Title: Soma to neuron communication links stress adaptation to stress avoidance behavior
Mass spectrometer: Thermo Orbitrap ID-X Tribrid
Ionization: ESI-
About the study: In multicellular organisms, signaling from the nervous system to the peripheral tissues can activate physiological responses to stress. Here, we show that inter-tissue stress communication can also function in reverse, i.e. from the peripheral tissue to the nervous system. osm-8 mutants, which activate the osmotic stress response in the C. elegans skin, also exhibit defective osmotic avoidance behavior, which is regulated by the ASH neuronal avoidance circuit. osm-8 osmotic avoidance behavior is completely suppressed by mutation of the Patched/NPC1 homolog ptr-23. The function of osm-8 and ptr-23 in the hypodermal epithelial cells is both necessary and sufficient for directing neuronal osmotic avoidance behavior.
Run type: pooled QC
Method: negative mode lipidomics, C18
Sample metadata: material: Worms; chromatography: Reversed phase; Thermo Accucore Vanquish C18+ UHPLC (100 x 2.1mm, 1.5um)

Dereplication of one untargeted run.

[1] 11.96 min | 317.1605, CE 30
59.0139; 100 C2H3O2-
87.0089; 41 C3H3O3-
95.0915; 11
98.0464; 11
99.0453; 44 C5H7O2-
257.1396; 17 C13H21O5- (loss of C2H4O2)
317.1579; 26 C15H25O7- precursor
Assignment: Composition C15H25O7-; not identified further.

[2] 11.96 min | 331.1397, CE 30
59.0138; 100 C2H3O2-
60.9609; 7
87.0087; 9 C3H3O3-
271.1196; 11 C13H19O6- (loss of C2H4O2)
Assignment: Composition C15H23O8-; not identified further.

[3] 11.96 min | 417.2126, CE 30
59.0138; 100 C2H3O2-
68.0655; 8
87.0088; 12 C3H3O3-
97.0660; 14 C6H9O-
Assignment: Composition C20H33O9-; not identified further.

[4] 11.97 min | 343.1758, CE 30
57.0348; 21 C3H5O-
59.0138; 100 C2H3O2-
97.0659; 29 C6H9O-
283.2614; 23
333.3572; 22
Assignment: Composition C17H27O7-; not identified further.

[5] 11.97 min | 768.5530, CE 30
224.0701; 8 C7H15NO5P-
255.2322; 32 C16H31O2-
265.2180; 24 C17H29O2-
279.2337; 69 C18H31O2-
280.2368; 8
281.2485; 51 C18H33O2-
305.2488; 100 C20H33O2-
305.2901; 10
306.2531; 9
768.5546; 10 C43H79NO8P- precursor
Assignment: [M-H]- of PE 38:3, C43H80NO8P.

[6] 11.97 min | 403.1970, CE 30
57.0346; 19 C3H5O-
59.0137; 100 C2H3O2-
83.9508; 17
95.0507; 17 C6H7O-
97.0662; 22 C6H9O-
99.0447; 23 C5H7O2-
113.0608; 19 C6H9O2-
165.9184; 17
316.9089; 17
Assignment: Composition C19H31O9-; not identified further.

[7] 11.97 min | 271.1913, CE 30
59.0137; 37 C2H3O2-
87.0089; 48 C3H3O3-
213.1512; 33
271.1911; 100 C15H27O4- precursor
Assignment: Composition C15H27O4-; not identified further.

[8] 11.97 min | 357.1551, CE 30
57.0348; 29 C3H5O-
59.0139; 100 C2H3O2-
87.0088; 51 C3H3O3-
143.0719; 48 C7H11O3-
151.1134; 35 C10H15O-
Assignment: Composition C17H25O8-; not identified further.

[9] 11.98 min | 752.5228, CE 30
140.0117; 8 C2H7NO4P-
196.0380; 6 C5H11NO5P-
267.2329; 64 C17H31O2-
269.2485; 26 C17H33O2-
277.2173; 17 C18H29O2-
295.2641; 8 C19H35O2-
303.2330; 67 C20H31O2-
305.2486; 100 C20H33O2-
306.2520; 6
752.5239; 20 C42H75NO8P- precursor
Assignment: phosphatidylethanolamine; PE 37:4; C42H76NO8P; [M-H]-. Only the total of carbons and double bonds is known.

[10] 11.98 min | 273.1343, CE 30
57.0346; 22 C3H5O-
59.0139; 100 C2H3O2-
87.0089; 57 C3H3O3-
92.8876; 16
99.0457; 17 C5H7O2-
119.0283; 15
169.0883; 20
213.0774; 81 C10H13O5- (loss of C3H8O)
273.1358; 98 C13H21O6- precursor
Assignment: Composition C13H21O6-; not identified further.

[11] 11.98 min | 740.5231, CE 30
140.0118; 5 C2H7NO4P-
196.0385; 3
253.2168; 2
279.2329; 100 C18H31O2-
280.2359; 7
281.2486; 60 C18H33O2-
282.2516; 3
478.2958; 5
740.5247; 9 C41H75NO8P- precursor
Assignment: Level 3: PE 18:1_18:2 | C41H76NO8P | [M-H]-.

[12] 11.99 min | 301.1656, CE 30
59.0138; 100 C2H3O2-
71.9628; 13
191.0406; 14
232.0964; 14
301.1665; 29 C15H25O6- precursor
Assignment: Composition C15H25O6-; not identified further.

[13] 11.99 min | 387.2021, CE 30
59.0138; 100 C2H3O2-
87.0090; 22 C3H3O3-
97.0664; 28 C6H9O-
129.0269; 17
229.1783; 16
264.8917; 19
357.0442; 19
387.2034; 23 C19H31O8- precursor
Assignment: Composition C19H31O8-; not identified further.

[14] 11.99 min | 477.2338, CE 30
59.0139; 100 C2H3O2-
97.0656; 29 C6H9O-
99.0447; 20 C5H7O2-
457.0161; 18
Assignment: Composition C22H37O11-; not identified further.

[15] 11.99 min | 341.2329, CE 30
59.0139; 63 C2H3O2-
87.0091; 48 C3H3O3-
142.0956; 36
183.8525; 34
205.8170; 35
341.2336; 100 C19H33O5- precursor
Assignment: Composition C19H33O5-; not identified further.

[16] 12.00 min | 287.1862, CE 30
59.0138; 100 C2H3O2-
60.0547; 4
87.0091; 5 C3H3O3-
97.0657; 4 C6H9O-
203.9742; 11
227.9741; 15
Assignment: Composition C15H27O5-; not identified further. This ion alone may not settle the call.

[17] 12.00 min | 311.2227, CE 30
223.2071; 68 C15H27O- (loss of C3H4O3)
267.1979; 39
311.2227; 100 C18H31O4- precursor
Assignment: Composition C18H31O4-; not identified further.

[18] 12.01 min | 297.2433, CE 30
57.0345; 1 C3H5O-
59.0138; 3 C2H3O2-
87.0086; 2 C3H3O3-
97.0659; 1 C6H9O-
121.0292; 1
215.0919; 1
253.1813; 2 C15H25O3- (loss of C3H8)
253.2173; 1 C16H29O2- (loss of C2H4O)
279.1964; 1
297.2433; 100 C18H33O3- precursor
Assignment: Likely formula C18H34O3 ([M-H]-, ion C18H33O3-).

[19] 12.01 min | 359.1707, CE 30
59.0138; 100 C2H3O2-
87.0089; 16 C3H3O3-
222.0126; 10
334.9698; 10
Assignment: Composition C17H27O8-; not identified further.

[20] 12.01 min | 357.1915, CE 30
59.0139; 100 C2H3O2-
62.9349; 17
136.0185; 17
143.0715; 49 C7H11O3-
357.1896; 46 C18H29O7- precursor
Assignment: Composition C18H29O7-; not identified further.

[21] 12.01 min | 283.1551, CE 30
57.0346; 52 C3H5O-
59.0137; 68 C2H3O2-
83.0502; 67 C5H7O-
99.0450; 75 C5H7O2-
222.7769; 54
239.1657; 64 C14H23O3- (loss of CO2)
239.2007; 51
283.1560; 100 C15H23O5- precursor
Assignment: Composition C15H23O5-; not identified further.

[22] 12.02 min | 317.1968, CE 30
50.9950; 19
57.0345; 28 C3H5O-
59.0137; 100 C2H3O2-
74.0867; 16
87.0090; 44 C3H3O3-
99.0453; 56 C5H7O2-
113.0611; 24 C6H9O2-
143.0708; 17 C7H11O3-
304.9590; 17
317.1991; 40 C16H29O6- precursor
Assignment: Composition C16H29O6-; not identified further.

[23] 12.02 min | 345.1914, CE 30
50.9820; 16
57.0345; 34 C3H5O-
59.0138; 100 C2H3O2-
64.0143; 19
87.0088; 37 C3H3O3-
97.0675; 17
99.0134; 17
113.0596; 23
Assignment: Composition C17H29O7-; not identified further.

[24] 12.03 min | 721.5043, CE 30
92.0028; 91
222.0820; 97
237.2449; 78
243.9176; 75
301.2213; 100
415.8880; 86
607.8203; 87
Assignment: No confident match or formula.

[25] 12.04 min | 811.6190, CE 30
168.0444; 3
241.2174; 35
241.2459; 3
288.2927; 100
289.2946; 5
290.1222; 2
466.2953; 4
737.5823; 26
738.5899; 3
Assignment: Unknown.

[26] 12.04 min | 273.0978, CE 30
57.0347; 38 C3H5O-
59.0138; 100 C2H3O2-
87.0089; 58 C3H3O3-
97.0660; 28 C6H9O-
112.9732; 22
172.0188; 23
213.0779; 89
213.1486; 22
273.1000; 47 C12H17O7- precursor
Assignment: Composition C12H17O7-; not identified further.

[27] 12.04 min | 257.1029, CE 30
87.0087; 57 C3H3O3-
113.0611; 35 C6H9O2-
153.0919; 63 C9H13O2-
168.8197; 34
196.1557; 34
257.1030; 100 C12H17O6- precursor
Assignment: Composition C12H17O6-; not identified further.

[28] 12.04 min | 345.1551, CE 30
59.0138; 100 C2H3O2-
73.0298; 16 C3H5O2-
87.0088; 25 C3H3O3-
113.0607; 16 C6H9O2-
117.9739; 14
345.1555; 26 C16H25O8- precursor
Assignment: Composition C16H25O8-; not identified further.

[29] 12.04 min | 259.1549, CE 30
57.0346; 19 C3H5O-
59.0137; 62 C2H3O2-
83.0950; 12
87.0089; 100 C3H3O3-
99.0452; 30 C5H7O2-
192.1384; 15
259.1558; 40 C13H23O5- precursor
Assignment: Composition C13H23O5-; not identified further.

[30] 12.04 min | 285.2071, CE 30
59.0139; 75 C2H3O2-
60.0161; 17
87.0086; 39 C3H3O3-
180.0339; 18
285.2082; 100 C16H29O4- precursor
Assignment: Composition C16H29O4-; not identified further.
